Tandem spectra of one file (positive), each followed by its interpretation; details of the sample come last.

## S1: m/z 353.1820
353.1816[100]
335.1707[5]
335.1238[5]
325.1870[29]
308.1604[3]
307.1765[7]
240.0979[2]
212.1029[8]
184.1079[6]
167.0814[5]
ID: Composition C16H25N4O5+; not identified further. Estimated probability 1.00. Retention time: 2.5 min.
Peak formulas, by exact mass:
  167.0814: C8H11N2O2+ (C8H14N2O3 lost)
  184.1079: C8H14N3O2+ (C8H11NO3 lost)
  212.1029: C9H14N3O3+ (C7H11NO2 lost)
  240.0979: C10H14N3O4+ (C6H11NO lost)
  307.1765: C15H23N4O3+ (CH2O2 lost)
  308.1604: C15H22N3O4+ (CH3NO lost)
  325.1870: C15H25N4O4+ (CO lost)
  335.1707: C16H23N4O4+ (H2O lost)
  353.1816: C16H25N4O5+ (precursor)

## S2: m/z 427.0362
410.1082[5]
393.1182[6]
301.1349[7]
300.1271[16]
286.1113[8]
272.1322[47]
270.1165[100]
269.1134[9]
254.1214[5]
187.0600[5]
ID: Unassigned. Retention time: 2.1 min.

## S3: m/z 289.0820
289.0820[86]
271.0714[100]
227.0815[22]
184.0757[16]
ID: Tentative composition C14H13N2O5+. May be an in-source fragment. Estimated probability 0.53. Retention time: 2.5 min.
Peak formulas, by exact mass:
  184.0757: C12H10NO+ (C2H3NO4 lost)
  227.0815: C13H11N2O2+ (CH2O3 lost)
  271.0714: C14H11N2O4+ (H2O lost)
  289.0820: C14H13N2O5+ (precursor)

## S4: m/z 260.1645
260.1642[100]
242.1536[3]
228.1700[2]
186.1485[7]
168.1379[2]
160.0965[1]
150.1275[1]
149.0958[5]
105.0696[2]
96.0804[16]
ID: Composition C16H22NO2+; not identified further. Estimated probability 0.99. Retention time: 2.4 min.
Peak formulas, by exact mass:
  96.0804: C6H10N+ (C10H12O2 lost)
  105.0696: C8H9+ (C8H13NO2 lost)
  149.0958: C10H13O+ (C6H9NO lost)
  150.1275: C10H16N+ (C6H6O2 lost)
  168.1379: C10H18NO+ (C6H4O lost)
  242.1536: C16H20NO+ (H2O lost)
  260.1642: C16H22NO2+ (precursor)

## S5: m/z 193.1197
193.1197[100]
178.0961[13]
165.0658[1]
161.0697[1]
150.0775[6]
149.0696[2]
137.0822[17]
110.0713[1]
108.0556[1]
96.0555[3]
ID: C8H13N6+; most likely C8H12N6 as [M+H]+. No structure assigned. Likely class: Imidazopyrimidines. Estimated probability 0.99. Retention time: 2.5 min.
Peak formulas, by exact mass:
  96.0555: C4H6N3+ (C4H7N3 lost)
  108.0556: C5H6N3+ (C3H7N3 lost)
  110.0713: C5H8N3+ (C3H5N3 lost)
  137.0822: C6H9N4+ (C2H4N2 lost)
  149.0696: C6H7N5+•
  150.0775: C6H8N5+ (C2H5N lost)
  178.0961: C7H10N6+•
  193.1197: C8H13N6+ (precursor)

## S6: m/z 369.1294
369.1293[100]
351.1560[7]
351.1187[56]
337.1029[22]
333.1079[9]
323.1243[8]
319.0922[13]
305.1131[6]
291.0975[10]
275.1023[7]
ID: C16H21N2O8+; most likely C16H20N2O8 as [M+H]+. No structure assigned. Estimated probability 0.83. Retention time: 2.0 min.
Peak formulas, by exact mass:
  275.1023: C14H15N2O4+ (C2H6O4 lost)
  291.0975: C14H15N2O5+ (C2H6O3 lost)
  305.1131: C15H17N2O5+ (CH2O2 + H2O lost)
  319.0922: C15H15N2O6+ (CH6O2 lost)
  333.1079: C16H17N2O6+ (2 H2O lost)
  337.1029: C15H17N2O7+ (CH4O lost)
  351.1187: C16H19N2O7+ (H2O lost)
  369.1293: C16H21N2O8+ (precursor)

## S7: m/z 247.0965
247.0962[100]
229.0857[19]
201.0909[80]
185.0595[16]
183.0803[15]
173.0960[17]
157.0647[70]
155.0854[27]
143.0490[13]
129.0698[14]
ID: Composition C14H15O4+; not identified further. Estimated probability 1.00. Retention time: 2.3 min.
Peak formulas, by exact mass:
  129.0698: C10H9+ (C4H6O4 lost)
  143.0490: C10H7O+ (C4H8O3 lost)
  155.0854: C12H11+ (C2H4O4 lost)
  157.0647: C11H9O+ (C3H6O3 lost)
  173.0960: C12H13O+ (C2H2O3 lost)
  183.0803: C13H11O+ (CH2O2 + H2O lost)
  185.0595: C12H9O2+ (C2H6O2 lost)
  201.0909: C13H13O2+ (CH2O2 lost)
  229.0857: C14H13O3+ (H2O lost)
  247.0962: C14H15O4+ (precursor)

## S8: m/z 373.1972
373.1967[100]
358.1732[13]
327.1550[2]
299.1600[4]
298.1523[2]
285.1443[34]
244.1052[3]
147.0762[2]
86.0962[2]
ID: C17H29N2O7+; most likely C17H28N2O7 as [M+H]+. No structure assigned. Likely class: Carboxylic acids and derivatives. Estimated probability 0.94. Retention time: 2.4 min.
Peak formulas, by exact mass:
  86.0962: C5H12N+
  147.0762: C5H11N2O3+
  285.1443: C13H21N2O5+ (C4H8O2 lost)
  299.1600: C14H23N2O5+ (C3H6O2 lost)
  327.1550: C15H23N2O6+ (C2H6O lost)
  358.1732: C16H26N2O7+•
  373.1967: C17H29N2O7+ (precursor)

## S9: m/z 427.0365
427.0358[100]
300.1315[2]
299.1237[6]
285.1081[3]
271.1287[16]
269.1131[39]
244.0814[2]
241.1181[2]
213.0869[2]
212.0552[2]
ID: No annotation. Retention time: 2.2 min.

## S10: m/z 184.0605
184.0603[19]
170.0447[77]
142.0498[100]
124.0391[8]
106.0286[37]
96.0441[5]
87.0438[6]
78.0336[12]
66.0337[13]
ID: C8H10NO4+; most likely C8H9NO4 as [M+H]+. No structure assigned. Likely class: Pyridines and derivatives. Estimated probability 0.98. Retention time: 2.1 min.
Structure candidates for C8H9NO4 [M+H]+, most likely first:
  0.16 methyl 5-(dihydroxymethyl)pyridine-2-carboxylate, COC(=O)c1ccc(C(O)O)cn1
  0.84 none of these
Peak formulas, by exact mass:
  66.0337: C4H4N+ (C4H6O4 lost)
  78.0336: C5H4N+ (C3H6O4 lost)
  87.0438: C4H7O2+ (C4H3NO2 lost)
  96.0441: C5H6NO+ (C3H4O3 lost)
  106.0286: C6H4NO+ (C2H6O3 lost)
  124.0391: C6H6NO2+ (C2H4O2 lost)
  142.0498: C6H8NO3+ (C2H2O lost)
  170.0447: C7H8NO4+ (CH2 lost)
  184.0603: C8H10NO4+ (precursor)

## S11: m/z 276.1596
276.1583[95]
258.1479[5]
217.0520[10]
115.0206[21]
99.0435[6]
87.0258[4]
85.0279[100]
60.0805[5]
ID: Tentative composition C16H22NO3+. Estimated probability 0.81. Retention time: 2.2 min.
Peak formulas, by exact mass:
  60.0805: C3H10N+
  85.0279: C4H5O2+ (C12H17NO lost)
  99.0435: C5H7O2+ (C11H15NO lost)
  258.1479: C16H20NO2+ (H2O lost)
  276.1583: C16H22NO3+ (precursor)

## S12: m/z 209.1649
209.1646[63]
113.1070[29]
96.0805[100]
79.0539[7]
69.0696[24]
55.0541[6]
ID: Composition C12H21N2O+; not identified further. Estimated probability 0.99. Retention time: 2.4 min.
Structure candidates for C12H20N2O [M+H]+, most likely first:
  0.12 1-(3,4,5,6-tetrahydro-2H-azepin-7-yl)azepan-2-one, O=C1CCCCCN1C1=NCCCCC1
  0.88 none of these
Peak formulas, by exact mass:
  55.0541: C4H7+ (C8H14N2O lost)
  69.0696: C5H9+ (C7H12N2O lost)
  79.0539: C6H7+ (C6H14N2O lost)
  96.0805: C6H10N+ (C6H11NO lost)
  113.1070: C6H13N2+ (C6H8O lost)
  209.1646: C12H21N2O+ (precursor)

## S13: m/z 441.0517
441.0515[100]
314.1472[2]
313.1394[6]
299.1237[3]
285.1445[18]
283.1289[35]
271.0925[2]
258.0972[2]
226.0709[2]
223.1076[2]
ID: Not annotated. Retention time: 2.3 min.

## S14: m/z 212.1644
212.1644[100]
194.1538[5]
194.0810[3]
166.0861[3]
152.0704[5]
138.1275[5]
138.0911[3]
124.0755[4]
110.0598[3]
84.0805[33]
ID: Composition C12H22NO2+; not identified further. Estimated probability 0.99. Retention time: 2.6 min.
Peak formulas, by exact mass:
  84.0805: C5H10N+ (C7H12O2 lost)
  110.0598: C6H8NO+ (C6H14O lost)
  124.0755: C7H10NO+ (C5H12O lost)
  138.0911: C8H12NO+ (C4H10O lost)
  138.1275: C9H16N+ (C3H6O2 lost)
  194.1538: C12H20NO+ (H2O lost)
  212.1644: C12H22NO2+ (precursor)

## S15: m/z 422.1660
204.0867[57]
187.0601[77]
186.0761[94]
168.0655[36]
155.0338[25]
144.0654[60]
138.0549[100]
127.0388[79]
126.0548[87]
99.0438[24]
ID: Composition C17H28NO11+; not identified further. Likely class: Organooxygen compounds. Estimated probability 1.00. Retention time: 2.2 min.
Peak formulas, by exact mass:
  99.0438: C5H7O2+
  126.0548: C6H8NO2+
  127.0388: C6H7O3+
  138.0549: C7H8NO2+
  144.0654: C6H10NO3+
  155.0338: C7H7O4+
  168.0655: C8H10NO3+
  186.0761: C8H12NO4+
  187.0601: C8H11O5+
  204.0867: C8H14NO5+

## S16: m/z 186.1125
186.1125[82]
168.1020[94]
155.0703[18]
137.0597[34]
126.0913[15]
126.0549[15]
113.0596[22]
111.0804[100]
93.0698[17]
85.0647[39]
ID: Composition C9H16NO3+; not identified further. Estimated probability 1.00. Retention time: 2.4 min.
Peak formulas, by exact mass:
  85.0647: C5H9O+ (C4H7NO2 lost)
  93.0698: C7H9+ (C2H7NO3 lost)
  111.0804: C7H11O+ (C2H5NO2 lost)
  113.0596: C6H9O2+ (C3H7NO lost)
  126.0549: C6H8NO2+ (C3H8O lost)
  126.0913: C7H12NO+ (C2H4O2 lost)
  137.0597: C8H9O2+ (CH7NO lost)
  155.0703: C8H11O3+ (CH5N lost)
  168.1020: C9H14NO2+ (H2O lost)
  186.1125: C9H16NO3+ (precursor)

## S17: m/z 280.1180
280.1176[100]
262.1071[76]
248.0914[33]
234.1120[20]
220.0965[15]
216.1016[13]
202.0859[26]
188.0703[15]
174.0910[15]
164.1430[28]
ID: Composition C14H18NO5+; not identified further. Estimated probability 1.00. Retention time: 2.4 min.
Peak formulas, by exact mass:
  164.1430: C11H18N+ (C3O5 lost)
  174.0910: C11H12NO+ (C3H6O4 lost)
  188.0703: C11H10NO2+ (C3H8O3 lost)
  202.0859: C12H12NO2+ (C2H6O3 lost)
  216.1016: C13H14NO2+ (CH2O2 + H2O lost)
  220.0965: C12H14NO3+ (C2H4O2 lost)
  234.1120: C13H16NO3+ (CH2O2 lost)
  248.0914: C13H14NO4+ (CH4O lost)
  262.1071: C14H16NO4+ (H2O lost)
  280.1176: C14H18NO5+ (precursor)

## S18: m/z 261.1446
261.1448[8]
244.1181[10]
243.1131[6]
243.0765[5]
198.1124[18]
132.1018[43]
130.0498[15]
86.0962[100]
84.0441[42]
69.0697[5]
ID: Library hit: gamma-Glutamylleucine; C11H20N2O5; [M+H]+; CC(C)CC(N=C(O)CCC(N)C(=O)O)C(=O)O. No standard was run, so an isomer is possible. (Organic acids and derivatives / Carboxylic acids and derivatives). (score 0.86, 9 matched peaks). Retention time: 2.4 min.
Peak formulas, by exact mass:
  84.0441: C4H6NO+ (C7H15NO4 lost)
  86.0962: C5H12N+ (C6H9NO5 lost)
  130.0498: C5H8NO3+ (C6H13NO2 lost)
  132.1018: C6H14NO2+ (C5H7NO3 lost)
  198.1124: C10H16NO3+ (CH5NO2 lost)
  244.1181: C11H18NO5+ (NH3 lost)
  261.1448: C11H21N2O5+ (precursor)

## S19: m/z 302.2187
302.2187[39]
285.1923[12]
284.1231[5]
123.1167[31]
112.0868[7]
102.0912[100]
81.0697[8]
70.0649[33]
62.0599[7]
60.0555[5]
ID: C13H28N5O3+; most likely C13H27N5O3 as [M+H]+. No structure assigned. Likely class: Carboxylic acids and derivatives. Estimated probability 0.96. Retention time: 2.0 min.
Peak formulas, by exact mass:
  62.0599: C2H8NO+
  70.0649: C4H8N+
  81.0697: C6H9+
  102.0912: C5H12NO+
  112.0868: C5H10N3+ (C8H18N2O3 lost)
  123.1167: C9H15+ (C4H13N5O3 lost)
  285.1923: C13H25N4O3+ (NH3 lost)
  302.2187: C13H28N5O3+ (precursor)

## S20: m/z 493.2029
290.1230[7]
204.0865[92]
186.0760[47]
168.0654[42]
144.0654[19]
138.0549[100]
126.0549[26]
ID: C20H33N2O12+; most likely C20H32N2O12 as [M+H]+. No structure assigned. Likely class: Organooxygen compounds. Estimated probability 0.93. Retention time: 2.4 min.
Peak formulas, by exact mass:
  126.0549: C6H8NO2+
  138.0549: C7H8NO2+
  144.0654: C6H10NO3+
  168.0654: C8H10NO3+
  186.0760: C8H12NO4+
  204.0865: C8H14NO5+
  290.1230: C12H20NO7+

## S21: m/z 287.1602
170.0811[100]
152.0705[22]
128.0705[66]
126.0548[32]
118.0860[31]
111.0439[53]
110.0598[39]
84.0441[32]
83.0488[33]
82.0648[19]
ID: Composition C13H23N2O5+; not identified further. Estimated probability 0.98. Retention time: 2.2 min.
Peak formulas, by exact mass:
  82.0648: C5H8N+
  83.0488: C5H7O+
  84.0441: C4H6NO+
  110.0598: C6H8NO+ (C7H15NO4 lost)
  111.0439: C6H7O2+ (C7H16N2O3 lost)
  118.0860: C5H12NO2+ (C8H11NO3 lost)
  126.0548: C6H8NO2+ (C7H15NO3 lost)
  128.0705: C6H10NO2+ (C7H13NO3 lost)
  152.0705: C8H10NO2+ (C5H13NO3 lost)
  170.0811: C8H12NO3+ (C5H11NO2 lost)

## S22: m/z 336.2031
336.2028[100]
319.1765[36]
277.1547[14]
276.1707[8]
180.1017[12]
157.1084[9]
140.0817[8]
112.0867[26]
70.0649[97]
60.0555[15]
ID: C16H26N5O3+; most likely C16H25N5O3 as [M+H]+. No structure assigned. Likely class: Carboxylic acids and derivatives. Estimated probability 0.99. Retention time: 2.3 min.
Peak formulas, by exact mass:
  70.0649: C4H8N+
  112.0867: C5H10N3+
  140.0817: C6H10N3O+ (C10H16N2O2 lost)
  157.1084: C6H13N4O+ (C10H13NO2 lost)
  180.1017: C10H14NO2+ (C6H12N4O lost)
  276.1707: C15H22N3O2+ (CH4N2O lost)
  277.1547: C15H21N2O3+ (CH5N3 lost)
  319.1765: C16H23N4O3+ (NH3 lost)
  336.2028: C16H26N5O3+ (precursor)

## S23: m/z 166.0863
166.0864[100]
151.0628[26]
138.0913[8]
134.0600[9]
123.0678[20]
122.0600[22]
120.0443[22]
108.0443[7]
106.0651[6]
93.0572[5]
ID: C9H12NO2+; most likely C9H11NO2 as [M+H]+. No structure assigned. Estimated probability 0.78. Retention time: 2.0 min.
Peak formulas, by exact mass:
  93.0572: C6H7N+•
  106.0651: C7H8N+ (C2H4O2 lost)
  108.0443: C6H6NO+ (C3H6O lost)
  120.0443: C7H6NO+ (C2H6O lost)
  122.0600: C7H8NO+ (C2H4O lost)
  123.0678: C7H9NO+•
  134.0600: C8H8NO+ (CH4O lost)
  138.0913: C8H12NO+ (CO lost)
  151.0628: C8H9NO2+•
  166.0864: C9H12NO2+ (precursor)

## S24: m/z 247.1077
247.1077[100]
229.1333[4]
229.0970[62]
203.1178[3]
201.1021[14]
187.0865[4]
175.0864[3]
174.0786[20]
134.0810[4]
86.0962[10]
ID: Composition C13H15N2O3+; not identified further. Estimated probability 1.00. Retention time: 2.1 min.
Peak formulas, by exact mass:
  174.0786: C10H10N2O+•
  175.0864: C10H11N2O+ (C3H4O2 lost)
  187.0865: C11H11N2O+ (C2H4O2 lost)
  201.1021: C12H13N2O+ (CH2O2 lost)
  203.1178: C12H15N2O+ (CO2 lost)
  229.0970: C13H13N2O2+ (H2O lost)
  247.1077: C13H15N2O3+ (precursor)

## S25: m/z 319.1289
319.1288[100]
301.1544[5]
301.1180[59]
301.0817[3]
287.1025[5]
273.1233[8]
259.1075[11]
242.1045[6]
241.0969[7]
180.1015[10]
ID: Composition C16H19N2O5+; not identified further. Estimated probability 1.00. Retention time: 2.1 min.
Peak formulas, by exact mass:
  180.1015: C10H14NO2+ (C6H5NO3 lost)
  241.0969: C14H13N2O2+ (C2H6O3 lost)
  242.1045: C14H14N2O2+•
  259.1075: C14H15N2O3+ (C2H4O2 lost)
  273.1233: C15H17N2O3+ (CH2O2 lost)
  287.1025: C15H15N2O4+ (CH4O lost)
  301.1180: C16H17N2O4+ (H2O lost)
  319.1288: C16H19N2O5+ (precursor)

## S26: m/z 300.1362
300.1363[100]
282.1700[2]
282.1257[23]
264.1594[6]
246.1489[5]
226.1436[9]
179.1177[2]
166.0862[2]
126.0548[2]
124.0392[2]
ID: Composition C15H23ClNO3+; not identified further. Estimated probability 0.91. Retention time: 2.0 min.
Peak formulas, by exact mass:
  124.0392: C6H6NO2+ (C9H17ClO lost)
  126.0548: C6H8NO2+ (C9H15ClO lost)
  166.0862: C9H12NO2+ (C6H11ClO lost)
  226.1436: C12H20NO3+ (C3H3Cl lost)
  246.1489: C15H20NO2+ (H3ClO lost)
  264.1594: C15H22NO3+ (HCl lost)
  282.1257: C15H21ClNO2+ (H2O lost)
  300.1363: C15H23ClNO3+ (precursor)

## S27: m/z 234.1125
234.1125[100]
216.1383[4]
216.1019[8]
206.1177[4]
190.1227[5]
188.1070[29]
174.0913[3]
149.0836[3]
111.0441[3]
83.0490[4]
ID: Composition C13H16NO3+; not identified further. Estimated probability 1.00. Retention time: 2.1 min.
Peak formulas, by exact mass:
  83.0490: C5H7O+ (C8H9NO2 lost)
  111.0441: C6H7O2+ (C7H9NO lost)
  149.0836: C9H11NO+•
  174.0913: C11H12NO+ (C2H4O2 lost)
  188.1070: C12H14NO+ (CH2O2 lost)
  190.1227: C12H16NO+ (CO2 lost)
  206.1177: C12H16NO2+ (CO lost)
  216.1019: C13H14NO2+ (H2O lost)
  234.1125: C13H16NO3+ (precursor)

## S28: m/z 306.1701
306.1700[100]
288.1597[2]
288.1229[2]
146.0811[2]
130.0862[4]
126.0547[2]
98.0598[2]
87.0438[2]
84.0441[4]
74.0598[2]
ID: Composition C17H24NO4+; not identified further. Estimated probability 0.93. Retention time: 1.9 min.
Peak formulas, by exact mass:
  74.0598: C3H8NO+
  84.0441: C4H6NO+
  87.0438: C4H7O2+
  98.0598: C5H8NO+
  126.0547: C6H8NO2+ (C11H16O2 lost)
  130.0862: C6H12NO2+ (C11H12O2 lost)
  146.0811: C6H12NO3+ (C11H12O lost)
  288.1597: C17H22NO3+ (H2O lost)
  306.1700: C17H24NO4+ (precursor)

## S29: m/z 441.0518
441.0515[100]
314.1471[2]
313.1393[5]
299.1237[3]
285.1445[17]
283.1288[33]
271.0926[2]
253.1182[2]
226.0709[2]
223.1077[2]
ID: Unassigned. Retention time: 2.4 min.

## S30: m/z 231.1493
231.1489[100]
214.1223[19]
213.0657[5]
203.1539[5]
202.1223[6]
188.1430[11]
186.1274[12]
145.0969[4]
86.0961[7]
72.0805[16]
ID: Composition C14H19N2O+; not identified further. Estimated probability 0.95. Retention time: 2.2 min.
Peak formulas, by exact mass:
  72.0805: C4H10N+ (C10H9NO lost)
  86.0961: C5H12N+ (C9H7NO lost)
  186.1274: C13H16N+ (CH3NO lost)
  188.1430: C13H18N+ (HNCO lost)
  202.1223: C13H16NO+ (CH3N lost)
  203.1539: C13H19N2+ (CO lost)
  214.1223: C14H16NO+ (NH3 lost)
  231.1489: C14H19N2O+ (precursor)

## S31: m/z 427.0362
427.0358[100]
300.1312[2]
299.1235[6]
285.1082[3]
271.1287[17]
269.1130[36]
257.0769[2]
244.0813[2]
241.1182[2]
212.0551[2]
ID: Not annotated. Retention time: 2.5 min.

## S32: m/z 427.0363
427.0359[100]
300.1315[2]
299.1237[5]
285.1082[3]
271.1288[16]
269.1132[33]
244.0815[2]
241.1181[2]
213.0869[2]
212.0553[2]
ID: No confident match or formula. Retention time: 2.0 min.

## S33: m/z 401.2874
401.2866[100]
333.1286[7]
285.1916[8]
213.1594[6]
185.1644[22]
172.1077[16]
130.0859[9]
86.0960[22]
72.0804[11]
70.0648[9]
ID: C18H37N6O4+; most likely C18H36N6O4 as [M+H]+. No structure assigned. Likely class: Polypeptides. Estimated probability 0.98. Retention time: 1.9 min.
Peak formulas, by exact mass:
  70.0648: C4H8N+
  72.0804: C4H10N+
  86.0960: C5H12N+
  130.0859: C6H12NO2+
  172.1077: C7H14N3O2+
  185.1644: C10H21N2O+
  213.1594: C11H21N2O2+ (C7H16N4O2 lost)
  285.1916: C13H25N4O3+ (C5H12N2O lost)
  401.2866: C18H37N6O4+ (precursor)

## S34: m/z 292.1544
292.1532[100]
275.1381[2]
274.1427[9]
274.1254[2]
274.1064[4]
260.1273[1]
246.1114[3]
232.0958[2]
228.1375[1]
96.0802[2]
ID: Composition C16H22NO4+; not identified further. Estimated probability 0.98. Retention time: 2.1 min.
Structure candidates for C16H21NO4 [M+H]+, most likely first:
  0.19 O=C1CC2CC3C(=O)C4(O)N5CCCC13C4(C2)C(O)CC5
  0.81 none of these
Peak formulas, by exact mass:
  96.0802: C6H10N+ (C10H12O4 lost)
  228.1375: C15H18NO+ (CH2O2 + H2O lost)
  232.0958: C13H14NO3+ (C3H8O lost)
  246.1114: C14H16NO3+ (C2H6O lost)
  260.1273: C15H18NO3+ (CH4O lost)
  274.1427: C16H20NO3+ (H2O lost)
  292.1532: C16H22NO4+ (precursor)

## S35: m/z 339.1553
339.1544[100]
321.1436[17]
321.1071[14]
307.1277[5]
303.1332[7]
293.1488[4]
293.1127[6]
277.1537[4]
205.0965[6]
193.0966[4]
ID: Composition C16H23N2O6+; not identified further. Another ion of the same compound would help confirm this. Estimated probability 0.97. Retention time: 2.4 min.
Peak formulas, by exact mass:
  193.0966: C10H13N2O2+ (C6H10O4 lost)
  205.0965: C11H13N2O2+ (C5H10O4 lost)
  277.1537: C15H21N2O3+ (CH2O3 lost)
  293.1127: C14H17N2O5+ (C2H6O lost)
  293.1488: C15H21N2O4+ (CH2O2 lost)
  303.1332: C16H19N2O4+ (2 H2O lost)
  307.1277: C15H19N2O5+ (CH4O lost)
  321.1436: C16H21N2O5+ (H2O lost)
  339.1544: C16H23N2O6+ (precursor)

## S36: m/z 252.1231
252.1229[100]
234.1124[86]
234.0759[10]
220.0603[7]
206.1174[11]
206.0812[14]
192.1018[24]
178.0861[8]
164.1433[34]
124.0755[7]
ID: Composition C13H18NO4+; not identified further. Estimated probability 1.00. Retention time: 2.0 min.
Peak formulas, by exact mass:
  124.0755: C7H10NO+ (C6H8O3 lost)
  164.1433: C11H18N+ (C2O4 lost)
  178.0861: C10H12NO2+ (C3H6O2 lost)
  192.1018: C11H14NO2+ (C2H4O2 lost)
  206.0812: C11H12NO3+ (C2H6O lost)
  206.1174: C12H16NO2+ (CH2O2 lost)
  234.1124: C13H16NO3+ (H2O lost)
  252.1229: C13H18NO4+ (precursor)

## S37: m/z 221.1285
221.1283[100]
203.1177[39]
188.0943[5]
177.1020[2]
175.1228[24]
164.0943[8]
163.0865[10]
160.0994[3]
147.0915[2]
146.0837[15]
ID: Composition C12H17N2O2+; not identified further. Estimated probability 1.00. Retention time: 2.1 min.
Peak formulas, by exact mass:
  146.0837: C9H10N2+•
  147.0915: C9H11N2+ (C3H6O2 lost)
  163.0865: C9H11N2O+ (C3H6O lost)
  164.0943: C9H12N2O+•
  175.1228: C11H15N2+ (CH2O2 lost)
  177.1020: C10H13N2O+ (C2H4O lost)
  188.0943: C11H12N2O+•
  203.1177: C12H15N2O+ (H2O lost)
  221.1283: C12H17N2O2+ (precursor)

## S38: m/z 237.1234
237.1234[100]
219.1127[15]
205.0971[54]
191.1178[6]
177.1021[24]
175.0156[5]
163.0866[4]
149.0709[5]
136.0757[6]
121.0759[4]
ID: Composition C12H17N2O3+; not identified further. Estimated probability 0.99. Retention time: 2.2 min.
Peak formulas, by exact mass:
  121.0759: C7H9N2+ (C5H8O3 lost)
  136.0757: C8H10NO+ (C4H7NO2 lost)
  149.0709: C8H9N2O+ (C4H8O2 lost)
  163.0866: C9H11N2O+ (C3H6O2 lost)
  177.1021: C10H13N2O+ (C2H4O2 lost)
  191.1178: C11H15N2O+ (CH2O2 lost)
  205.0971: C11H13N2O2+ (CH4O lost)
  219.1127: C12H15N2O2+ (H2O lost)
  237.1234: C12H17N2O3+ (precursor)

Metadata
Mass spectrometer: Orbitrap Fusion Lumos
Study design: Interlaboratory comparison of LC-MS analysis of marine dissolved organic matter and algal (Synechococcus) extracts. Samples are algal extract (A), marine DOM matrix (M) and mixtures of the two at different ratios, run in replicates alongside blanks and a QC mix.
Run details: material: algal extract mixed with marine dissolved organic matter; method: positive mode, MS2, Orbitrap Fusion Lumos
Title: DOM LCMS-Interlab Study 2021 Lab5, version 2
